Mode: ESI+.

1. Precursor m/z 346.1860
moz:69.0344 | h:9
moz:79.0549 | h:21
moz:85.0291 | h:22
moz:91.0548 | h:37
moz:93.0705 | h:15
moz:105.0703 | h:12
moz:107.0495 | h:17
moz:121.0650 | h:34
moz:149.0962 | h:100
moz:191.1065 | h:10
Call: Likely formula C16H24O7 ([M+NH4]+, ion C16H28NO7+). (p = 1.00). Collision energy 27.5.
Annotated peaks: m/z 149.0962 C10H13O+; m/z 121.0650 C8H9O+; m/z 107.0495 C7H7O+; m/z 105.0703 C8H9+; m/z 93.0705 C7H9+; m/z 91.0548 C7H7+; m/z 85.0291 C4H5O2+; m/z 79.0549 C6H7+; m/z 69.0344 C4H5O+

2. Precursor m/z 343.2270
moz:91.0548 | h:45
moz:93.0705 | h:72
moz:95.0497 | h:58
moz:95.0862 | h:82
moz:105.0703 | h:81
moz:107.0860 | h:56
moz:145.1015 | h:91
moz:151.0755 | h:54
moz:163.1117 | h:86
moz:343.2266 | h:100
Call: Composition C22H31O3+; not identified further. (p = 1.00). Collision energy 27.5.
Annotated peaks: m/z 343.2266 C22H31O3+ precursor; m/z 163.1117 C11H15O+; m/z 151.0755 C9H11O2+; m/z 145.1015 C11H13+; m/z 107.0860 C8H11+; m/z 105.0703 C8H9+; m/z 95.0862 C7H11+; m/z 95.0497 C6H7O+; m/z 93.0705 C7H9+; m/z 91.0548 C7H7+

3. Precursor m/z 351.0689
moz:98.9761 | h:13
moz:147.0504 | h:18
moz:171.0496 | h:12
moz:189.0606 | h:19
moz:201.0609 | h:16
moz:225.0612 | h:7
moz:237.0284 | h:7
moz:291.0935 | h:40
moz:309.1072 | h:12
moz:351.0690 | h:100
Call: No confident match or formula. Collision energy 27.5.

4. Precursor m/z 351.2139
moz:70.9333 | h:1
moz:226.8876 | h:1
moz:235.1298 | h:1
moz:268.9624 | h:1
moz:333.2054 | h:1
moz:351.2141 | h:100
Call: No confident match or formula. Collision energy 27.5.

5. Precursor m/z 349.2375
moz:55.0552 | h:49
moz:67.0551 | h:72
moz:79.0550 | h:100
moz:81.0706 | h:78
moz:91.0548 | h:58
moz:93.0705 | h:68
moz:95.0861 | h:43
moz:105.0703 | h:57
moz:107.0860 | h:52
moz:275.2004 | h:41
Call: Composition C21H33O4+; not identified further. (p = 1.00). Collision energy 27.5.
Possible structures for C21H34O5 [M+H-H2O]+ (probability): CCC=CCC1C(=O)C=CC1CCCCCCCC(=O)OCC(O)CO (38%); not listed (62%)
Annotated peaks: m/z 275.2004 C18H27O2+ (C3H6O2 lost); m/z 107.0860 C8H11+; m/z 105.0703 C8H9+; m/z 95.0861 C7H11+; m/z 93.0705 C7H9+; m/z 91.0548 C7H7+; m/z 81.0706 C6H9+; m/z 79.0550 C6H7+; m/z 67.0551 C5H7+; m/z 55.0552 C4H7+

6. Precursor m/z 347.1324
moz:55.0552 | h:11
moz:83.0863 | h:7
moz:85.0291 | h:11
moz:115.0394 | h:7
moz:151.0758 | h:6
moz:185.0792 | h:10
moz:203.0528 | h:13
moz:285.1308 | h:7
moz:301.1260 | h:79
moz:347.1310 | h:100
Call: Likely formula C13H24O9 ([M+Na]+, ion C13H24NaO9+). (p = 0.96). Collision energy 27.5.
Annotated peaks: m/z 347.1310 C13H24NaO9+ precursor; m/z 301.1260 C12H22NaO7+ (CH2O2 lost); m/z 285.1308 C12H22NaO6+ (CH2O3 lost); m/z 203.0528 C6H12NaO6+; m/z 185.0792 C7H14NaO4+; m/z 151.0758 C9H11O2+; m/z 115.0394 C5H7O3+; m/z 85.0291 C4H5O2+; m/z 83.0863 C6H11+; m/z 55.0552 C4H7+

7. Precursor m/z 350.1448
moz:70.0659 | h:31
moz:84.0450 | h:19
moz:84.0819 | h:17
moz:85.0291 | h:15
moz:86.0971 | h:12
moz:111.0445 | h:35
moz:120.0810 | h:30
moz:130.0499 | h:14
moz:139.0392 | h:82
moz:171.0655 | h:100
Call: Composition C14H24NO9+; not identified further. Class: Organooxygen compounds. (p = 1.00). Collision energy 27.5.
Annotated peaks: m/z 171.0655 C8H11O4+; m/z 139.0392 C7H7O3+; m/z 111.0445 C6H7O2+; m/z 85.0291 C4H5O2+

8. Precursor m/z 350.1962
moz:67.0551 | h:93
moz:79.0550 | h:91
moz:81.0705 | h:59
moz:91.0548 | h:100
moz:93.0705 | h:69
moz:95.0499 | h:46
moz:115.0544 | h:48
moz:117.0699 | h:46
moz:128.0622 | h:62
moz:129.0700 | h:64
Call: Composition C19H28NO5+; not identified further. (p = 0.91). Collision energy 27.5.
Annotated peaks: m/z 129.0700 C10H9+; m/z 128.0622 C10H8+•; m/z 117.0699 C9H9+; m/z 115.0544 C9H7+; m/z 95.0499 C6H7O+; m/z 93.0705 C7H9+; m/z 91.0548 C7H7+; m/z 81.0705 C6H9+; m/z 79.0550 C6H7+; m/z 67.0551 C5H7+

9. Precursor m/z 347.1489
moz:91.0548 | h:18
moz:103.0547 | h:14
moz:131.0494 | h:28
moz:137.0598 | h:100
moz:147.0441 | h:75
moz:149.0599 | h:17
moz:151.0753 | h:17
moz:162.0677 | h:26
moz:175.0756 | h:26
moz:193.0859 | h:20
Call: Composition C19H23O6+; not identified further. (p = 1.00). Collision energy 27.5.
Annotated peaks: m/z 193.0859 C11H13O3+; m/z 175.0756 C11H11O2+; m/z 162.0677 C10H10O2+•; m/z 151.0753 C9H11O2+; m/z 149.0599 C9H9O2+; m/z 147.0441 C9H7O2+; m/z 137.0598 C8H9O2+; m/z 131.0494 C9H7O+; m/z 103.0547 C8H7+; m/z 91.0548 C7H7+

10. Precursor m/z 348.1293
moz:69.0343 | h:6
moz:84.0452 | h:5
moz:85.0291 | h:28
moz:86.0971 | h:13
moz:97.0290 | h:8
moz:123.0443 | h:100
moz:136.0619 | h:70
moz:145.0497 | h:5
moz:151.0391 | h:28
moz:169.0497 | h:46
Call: Likely formula C14H18O9 ([M+NH4]+, ion C14H22NO9+). Class: Organooxygen compounds. (p = 0.98). Collision energy 27.5.
Possible structures for C14H18O9 [M+NH4]+ (probability): O=C(O)Cc1ccc(O)cc1OC1OC(CO)C(O)C(O)C1O (44%); Phenylacetic acid + 2O, O-Hex, O=C(O)Cc1cc(O)ccc1OC1OC(CO)C(O)C(O)C1O (17%); O=C(O)Cc1ccc(O)c(OC2OC(CO)C(O)C(O)C2O)c1 (5%); not listed (34%)
Annotated peaks: m/z 169.0497 C8H9O4+; m/z 151.0391 C8H7O3+; m/z 145.0497 C6H9O4+; m/z 123.0443 C7H7O2+; m/z 97.0290 C5H5O2+; m/z 85.0291 C4H5O2+; m/z 69.0343 C4H5O+

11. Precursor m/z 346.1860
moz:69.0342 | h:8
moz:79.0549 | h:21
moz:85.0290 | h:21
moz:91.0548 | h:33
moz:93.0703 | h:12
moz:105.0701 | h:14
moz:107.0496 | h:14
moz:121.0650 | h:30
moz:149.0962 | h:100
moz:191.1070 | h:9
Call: Likely formula C16H24O7 ([M+NH4]+, ion C16H28NO7+). (p = 1.00). Collision energy 27.5.
Annotated peaks: m/z 149.0962 C10H13O+; m/z 121.0650 C8H9O+; m/z 107.0496 C7H7O+; m/z 105.0701 C8H9+; m/z 93.0703 C7H9+; m/z 91.0548 C7H7+; m/z 85.0290 C4H5O2+; m/z 79.0549 C6H7+; m/z 69.0342 C4H5O+

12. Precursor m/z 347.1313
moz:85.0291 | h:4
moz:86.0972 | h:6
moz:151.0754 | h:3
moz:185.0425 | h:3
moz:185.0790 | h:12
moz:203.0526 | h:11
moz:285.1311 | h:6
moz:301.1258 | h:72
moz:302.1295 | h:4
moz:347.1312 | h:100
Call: Likely formula C13H24O9 ([M+Na]+, ion C13H24NaO9+). (p = 0.97). Collision energy 27.5.
Annotated peaks: m/z 347.1312 C13H24NaO9+ precursor; m/z 301.1258 C12H22NaO7+ (CH2O2 lost); m/z 285.1311 C12H22NaO6+ (CH2O3 lost); m/z 203.0526 C6H12NaO6+; m/z 185.0790 C7H14NaO4+; m/z 185.0425 C6H10NaO5+; m/z 85.0291 C4H5O2+

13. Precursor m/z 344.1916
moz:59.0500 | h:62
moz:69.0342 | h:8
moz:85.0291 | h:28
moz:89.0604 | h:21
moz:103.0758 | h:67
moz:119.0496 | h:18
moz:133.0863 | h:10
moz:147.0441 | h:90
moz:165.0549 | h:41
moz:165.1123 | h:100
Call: Likely formula C13H26O9 ([M+NH4]+, ion C13H30NO9+). Class: Organooxygen compounds. (p = 0.99). Collision energy 27.5.
Possible structures for C13H26O9 [M+NH4]+ (probability): COCCOCCOCCOC1OC(CO)C(O)C(O)C1O (in silico) (21%); not listed (79%)
Annotated peaks: m/z 165.1123 C7H17O4+; m/z 165.0549 C9H9O3+; m/z 147.0441 C9H7O2+; m/z 133.0863 C6H13O3+; m/z 119.0496 C8H7O+; m/z 103.0758 C5H11O2+; m/z 89.0604 C4H9O2+; m/z 85.0291 C4H5O2+; m/z 69.0342 C4H5O+; m/z 59.0500 C3H7O+

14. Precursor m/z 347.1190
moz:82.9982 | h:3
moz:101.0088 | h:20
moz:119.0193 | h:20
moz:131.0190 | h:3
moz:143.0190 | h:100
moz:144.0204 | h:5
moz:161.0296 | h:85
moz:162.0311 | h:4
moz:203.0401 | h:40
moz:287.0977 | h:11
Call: Unassigned. Collision energy 27.5.

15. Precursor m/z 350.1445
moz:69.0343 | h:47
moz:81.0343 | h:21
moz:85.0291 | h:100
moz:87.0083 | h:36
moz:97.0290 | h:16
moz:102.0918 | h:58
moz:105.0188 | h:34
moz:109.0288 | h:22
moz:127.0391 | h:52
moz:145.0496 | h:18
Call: Composition C14H24NO9+; not identified further. (p = 0.97). Collision energy 27.5.
Annotated peaks: m/z 145.0496 C6H9O4+; m/z 127.0391 C6H7O3+; m/z 109.0288 C6H5O2+; m/z 105.0188 C3H5O4+; m/z 97.0290 C5H5O2+; m/z 87.0083 C3H3O3+; m/z 85.0291 C4H5O2+; m/z 81.0343 C5H5O+; m/z 69.0343 C4H5O+

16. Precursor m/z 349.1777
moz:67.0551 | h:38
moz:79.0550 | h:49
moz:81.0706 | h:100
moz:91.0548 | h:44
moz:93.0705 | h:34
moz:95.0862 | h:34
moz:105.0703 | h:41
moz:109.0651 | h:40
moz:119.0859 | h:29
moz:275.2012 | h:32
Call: Likely formula C18H30O4 ([M+K]+, ion C18H30KO4+). (p = 0.95). Collision energy 27.5.
Annotated peaks: m/z 275.2012 C18H27O2+ (H3KO2 lost); m/z 119.0859 C9H11+; m/z 109.0651 C7H9O+; m/z 105.0703 C8H9+; m/z 95.0862 C7H11+; m/z 93.0705 C7H9+; m/z 91.0548 C7H7+; m/z 81.0706 C6H9+; m/z 79.0550 C6H7+; m/z 67.0551 C5H7+

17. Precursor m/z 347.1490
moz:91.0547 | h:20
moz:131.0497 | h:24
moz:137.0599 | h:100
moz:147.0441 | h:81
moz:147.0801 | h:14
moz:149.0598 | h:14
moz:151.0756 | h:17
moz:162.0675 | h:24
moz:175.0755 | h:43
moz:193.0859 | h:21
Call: Composition C19H23O6+; not identified further. (p = 1.00). Collision energy 27.5.
Annotated peaks: m/z 193.0859 C11H13O3+; m/z 175.0755 C11H11O2+; m/z 162.0675 C10H10O2+•; m/z 151.0756 C9H11O2+; m/z 149.0598 C9H9O2+; m/z 147.0801 C10H11O+; m/z 147.0441 C9H7O2+; m/z 137.0599 C8H9O2+; m/z 131.0497 C9H7O+; m/z 91.0547 C7H7+

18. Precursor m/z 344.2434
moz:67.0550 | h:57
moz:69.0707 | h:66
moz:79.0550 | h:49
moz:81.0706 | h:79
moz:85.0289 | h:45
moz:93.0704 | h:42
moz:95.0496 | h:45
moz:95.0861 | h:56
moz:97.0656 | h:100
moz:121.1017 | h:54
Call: Likely formula C18H30O5 ([M+NH4]+, ion C18H34NO5+). (p = 0.93). Collision energy 27.5.
Annotated peaks: m/z 121.1017 C9H13+; m/z 97.0656 C6H9O+; m/z 95.0861 C7H11+; m/z 95.0496 C6H7O+; m/z 93.0704 C7H9+; m/z 85.0289 C4H5O2+; m/z 81.0706 C6H9+; m/z 79.0550 C6H7+; m/z 69.0707 C5H9+; m/z 67.0550 C5H7+

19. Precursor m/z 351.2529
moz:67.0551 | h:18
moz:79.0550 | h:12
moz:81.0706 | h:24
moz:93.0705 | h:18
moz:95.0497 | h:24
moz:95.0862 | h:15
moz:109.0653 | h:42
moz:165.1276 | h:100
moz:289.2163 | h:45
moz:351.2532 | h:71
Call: Composition C21H35O4+; not identified further. (p = 0.99). Collision energy 27.5.
Annotated peaks: m/z 351.2532 C21H35O4+ precursor; m/z 289.2163 C19H29O2+ (C2H6O2 lost); m/z 165.1276 C11H17O+; m/z 109.0653 C7H9O+; m/z 95.0862 C7H11+; m/z 95.0497 C6H7O+; m/z 93.0705 C7H9+; m/z 81.0706 C6H9+; m/z 79.0550 C6H7+; m/z 67.0551 C5H7+

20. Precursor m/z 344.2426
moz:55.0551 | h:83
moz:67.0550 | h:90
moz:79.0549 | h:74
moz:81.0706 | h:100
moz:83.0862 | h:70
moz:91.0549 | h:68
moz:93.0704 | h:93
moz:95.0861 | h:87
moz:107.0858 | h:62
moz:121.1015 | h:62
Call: Likely formula C18H30O5 ([M+NH4]+, ion C18H34NO5+). (p = 0.95). Collision energy 27.5.
Annotated peaks: m/z 121.1015 C9H13+; m/z 107.0858 C8H11+; m/z 95.0861 C7H11+; m/z 93.0704 C7H9+; m/z 91.0549 C7H7+; m/z 83.0862 C6H11+; m/z 81.0706 C6H9+; m/z 79.0549 C6H7+; m/z 67.0550 C5H7+; m/z 55.0551 C4H7+

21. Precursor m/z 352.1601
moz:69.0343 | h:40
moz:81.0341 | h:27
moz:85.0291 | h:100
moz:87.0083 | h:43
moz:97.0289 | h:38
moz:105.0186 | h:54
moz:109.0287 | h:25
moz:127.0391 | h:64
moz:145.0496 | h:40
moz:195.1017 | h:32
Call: Likely formula C14H22O9 ([M+NH4]+, ion C14H26NO9+). (p = 0.95). Collision energy 27.5.
Possible structures for C14H22O9 [M+NH4]+ (probability): CC(C)=CCOC1OC(COC(=O)CC(=O)O)C(O)C(O)C1O (in silico) (10%); C=CC(C)(C)OC1OC(COC(=O)CC(=O)O)C(O)C(O)C1O (in silico) (4%); not listed (86%)
Annotated peaks: m/z 195.1017 C11H15O3+; m/z 145.0496 C6H9O4+; m/z 127.0391 C6H7O3+; m/z 109.0287 C6H5O2+; m/z 105.0186 C3H5O4+; m/z 97.0289 C5H5O2+; m/z 87.0083 C3H3O3+; m/z 85.0291 C4H5O2+; m/z 81.0341 C5H5O+; m/z 69.0343 C4H5O+

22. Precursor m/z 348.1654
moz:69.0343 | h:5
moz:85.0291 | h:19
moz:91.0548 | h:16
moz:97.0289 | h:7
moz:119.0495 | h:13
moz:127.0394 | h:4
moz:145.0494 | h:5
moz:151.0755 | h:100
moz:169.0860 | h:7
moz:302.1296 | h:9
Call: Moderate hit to Homovanillyl alcohol 4-O-glucoside, O(c1ccc(CCO)cc1OC)C1OC(CO)C(O)C(O)C1O; C15H22O8 as [M+NH4]+. The formula is firmer than the structure. Compound class: Organooxygen compounds. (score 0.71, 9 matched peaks). Collision energy 27.5.
Annotated peaks: m/z 169.0860 C9H13O3+; m/z 151.0755 C9H11O2+; m/z 145.0494 C6H9O4+; m/z 119.0495 C8H7O+; m/z 91.0548 C7H7+; m/z 85.0291 C4H5O2+

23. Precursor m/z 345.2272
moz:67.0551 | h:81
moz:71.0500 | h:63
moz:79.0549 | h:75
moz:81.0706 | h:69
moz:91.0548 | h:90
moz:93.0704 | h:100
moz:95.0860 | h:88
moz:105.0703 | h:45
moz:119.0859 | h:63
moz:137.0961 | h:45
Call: Likely formula C18H32O6 ([M+H]+, ion C18H33O6+). (p = 0.98). Collision energy 27.5.
Possible structures for C18H32O6 [M+H]+ (probability): delta14-9-PhytoF, CCC(O)C=CC(O)C1CC(O)C(CCCCCCCC(=O)O)O1 (8%); delta10-13-PhytoF, CCC1OC(C(O)C=CC(O)CCCCCCCC(=O)O)CC1O (7%); FA 18:2+4O, CCC(O)C1CC(O)C(C=CC(O)CCCCCCCC(=O)O)O1 (6%); delta14-10-PhytoF, CCC(O)C=CC1OC(C(O)CCCCCCCC(=O)O)CC1O (3%); not listed (76%)
Annotated peaks: m/z 137.0961 C9H13O+; m/z 119.0859 C9H11+; m/z 105.0703 C8H9+; m/z 95.0860 C7H11+; m/z 93.0704 C7H9+; m/z 91.0548 C7H7+; m/z 81.0706 C6H9+; m/z 79.0549 C6H7+; m/z 71.0500 C4H7O+; m/z 67.0551 C5H7+

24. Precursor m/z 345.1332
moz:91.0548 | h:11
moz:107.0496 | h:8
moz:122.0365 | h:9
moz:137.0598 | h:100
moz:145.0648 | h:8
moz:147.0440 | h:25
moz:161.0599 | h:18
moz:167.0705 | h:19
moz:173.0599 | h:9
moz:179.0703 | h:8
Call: Composition C19H21O6+; not identified further. (p = 1.00). Collision energy 27.5.
Annotated peaks: m/z 179.0703 C10H11O3+; m/z 173.0599 C11H9O2+; m/z 167.0705 C9H11O3+; m/z 161.0599 C10H9O2+; m/z 147.0440 C9H7O2+; m/z 145.0648 C10H9O+; m/z 137.0598 C8H9O2+; m/z 107.0496 C7H7O+; m/z 91.0548 C7H7+

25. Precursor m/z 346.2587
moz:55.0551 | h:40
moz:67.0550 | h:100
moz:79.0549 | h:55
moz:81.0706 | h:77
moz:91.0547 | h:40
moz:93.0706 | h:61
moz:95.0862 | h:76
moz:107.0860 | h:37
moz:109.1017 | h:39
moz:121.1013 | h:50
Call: Likely formula C18H32O5 ([M+NH4]+, ion C18H36NO5+). (p = 0.95). Collision energy 27.5.
Annotated peaks: m/z 121.1013 C9H13+; m/z 109.1017 C8H13+; m/z 107.0860 C8H11+; m/z 95.0862 C7H11+; m/z 93.0706 C7H9+; m/z 91.0547 C7H7+; m/z 81.0706 C6H9+; m/z 79.0549 C6H7+; m/z 67.0550 C5H7+; m/z 55.0551 C4H7+

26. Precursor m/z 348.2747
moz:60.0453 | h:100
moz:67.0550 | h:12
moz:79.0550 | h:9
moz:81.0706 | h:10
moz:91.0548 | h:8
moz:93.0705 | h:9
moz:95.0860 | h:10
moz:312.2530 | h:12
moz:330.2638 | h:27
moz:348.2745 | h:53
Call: Likely formula C18H37NO5 ([M+H]+, ion C18H38NO5+). (p = 0.98). Collision energy 27.5.
Annotated peaks: m/z 348.2745 C18H38NO5+ precursor; m/z 330.2638 C18H36NO4+ (H2O lost); m/z 95.0860 C7H11+; m/z 93.0705 C7H9+; m/z 91.0548 C7H7+; m/z 81.0706 C6H9+; m/z 79.0550 C6H7+; m/z 67.0550 C5H7+; m/z 60.0453 C2H6NO+

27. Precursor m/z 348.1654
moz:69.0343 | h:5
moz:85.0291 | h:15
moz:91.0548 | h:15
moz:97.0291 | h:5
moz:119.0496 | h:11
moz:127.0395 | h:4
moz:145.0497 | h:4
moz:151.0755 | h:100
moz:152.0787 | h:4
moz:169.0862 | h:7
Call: C15H22O8, [M+NH4]+: Homovanillyl alcohol 4-O-glucoside or an isomer (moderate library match). COc1cc(CCO)ccc1OC1OC(CO)C(O)C(O)C1O. (Organic oxygen compounds / Organooxygen compounds). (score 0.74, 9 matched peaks). Collision energy 27.5.
Annotated peaks: m/z 169.0862 C9H13O3+; m/z 151.0755 C9H11O2+; m/z 145.0497 C6H9O4+; m/z 119.0496 C8H7O+; m/z 91.0548 C7H7+; m/z 85.0291 C4H5O2+

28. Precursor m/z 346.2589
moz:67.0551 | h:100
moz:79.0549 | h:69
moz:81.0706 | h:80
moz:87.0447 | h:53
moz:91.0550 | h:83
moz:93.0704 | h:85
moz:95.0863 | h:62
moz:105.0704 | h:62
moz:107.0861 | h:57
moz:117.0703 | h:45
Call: Composition C18H36NO5+; not identified further. (p = 0.99). Collision energy 27.5.
Annotated peaks: m/z 117.0703 C9H9+; m/z 107.0861 C8H11+; m/z 105.0704 C8H9+; m/z 95.0863 C7H11+; m/z 93.0704 C7H9+; m/z 91.0550 C7H7+; m/z 87.0447 C4H7O2+; m/z 81.0706 C6H9+; m/z 79.0549 C6H7+; m/z 67.0551 C5H7+

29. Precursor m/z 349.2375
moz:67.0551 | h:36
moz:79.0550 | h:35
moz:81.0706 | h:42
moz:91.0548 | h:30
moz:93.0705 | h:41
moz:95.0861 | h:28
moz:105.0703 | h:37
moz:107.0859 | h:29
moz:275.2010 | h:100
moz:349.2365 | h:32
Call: Composition C21H33O4+; not identified further. (p = 1.00). Collision energy 27.5.
Possible structures for C21H34O5 [M+H-H2O]+ (probability): CCC=CCC1C(=O)C=CC1CCCCCCCC(=O)OCC(O)CO (38%); not listed (62%)
Annotated peaks: m/z 349.2365 C21H33O4+ precursor; m/z 275.2010 C18H27O2+ (C3H6O2 lost); m/z 107.0859 C8H11+; m/z 105.0703 C8H9+; m/z 95.0861 C7H11+; m/z 93.0705 C7H9+; m/z 91.0548 C7H7+; m/z 81.0706 C6H9+; m/z 79.0550 C6H7+; m/z 67.0551 C5H7+

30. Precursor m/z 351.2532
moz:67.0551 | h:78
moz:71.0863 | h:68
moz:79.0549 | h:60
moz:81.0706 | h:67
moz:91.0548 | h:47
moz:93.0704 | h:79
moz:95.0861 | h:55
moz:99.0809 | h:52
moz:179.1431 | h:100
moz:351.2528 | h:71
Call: Composition C21H35O4+; not identified further. (p = 1.00). Collision energy 27.5.
Annotated peaks: m/z 351.2528 C21H35O4+ precursor; m/z 179.1431 C12H19O+; m/z 99.0809 C6H11O+; m/z 95.0861 C7H11+; m/z 93.0704 C7H9+; m/z 91.0548 C7H7+; m/z 81.0706 C6H9+; m/z 79.0549 C6H7+; m/z 71.0863 C5H11+; m/z 67.0551 C5H7+

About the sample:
Source given for the study: Platycodon grandiflorus
MS platform: Q Exactive
Data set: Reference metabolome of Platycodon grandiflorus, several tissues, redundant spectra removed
